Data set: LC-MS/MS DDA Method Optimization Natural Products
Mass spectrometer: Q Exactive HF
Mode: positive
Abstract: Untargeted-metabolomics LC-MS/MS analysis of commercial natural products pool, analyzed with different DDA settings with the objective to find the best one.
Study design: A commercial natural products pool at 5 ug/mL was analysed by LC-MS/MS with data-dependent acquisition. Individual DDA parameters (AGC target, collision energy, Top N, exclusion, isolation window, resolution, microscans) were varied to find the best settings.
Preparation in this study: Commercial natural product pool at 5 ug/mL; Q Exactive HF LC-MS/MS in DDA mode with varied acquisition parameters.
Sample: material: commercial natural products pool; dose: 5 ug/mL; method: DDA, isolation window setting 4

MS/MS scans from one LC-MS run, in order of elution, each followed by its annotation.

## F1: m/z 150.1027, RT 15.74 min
- Major: 67.030 [C3H3N2+]
- Minor: 109.076 [C6H9N2+], 91.058, 150.103 [C8H12N3+ precursor], 73.047, 68.033, 75.027, 93.038, 121.029, 68.050, 93.055, 75.044, 108.069, 65.039
Which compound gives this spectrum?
The ion is C8H12N3+. Estimated probability 0.99.

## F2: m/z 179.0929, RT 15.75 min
- Major: 137.082 [C6H9N4+], 95.061 [C5H7N2+], 138.103, 122.084 [C7H10N2+•]
- Minor: 109.077 [C6H9N2+], 179.092 [C8H11N4O+ precursor], 96.081 [C6H10N+], 161.083 [C8H9N4+], 120.056 [C6H6N3+], 137.107, 68.050 [C4H6N+], 88.022, 98.061 [C5H8NO+], 121.076 [C7H9N2+], 166.097, 138.087, 125.082 [C5H9N4+], 136.087 [C7H10N3+], 59.050 [C3H7O+], 97.077 [C5H9N2+], 139.087, 56.014
Which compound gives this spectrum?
The ion is C8H11N4O+. Estimated probability 0.98.

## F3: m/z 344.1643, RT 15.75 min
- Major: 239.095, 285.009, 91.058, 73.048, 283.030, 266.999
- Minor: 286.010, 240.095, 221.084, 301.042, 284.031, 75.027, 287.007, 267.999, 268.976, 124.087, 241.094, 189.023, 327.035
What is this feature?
Not annotated.
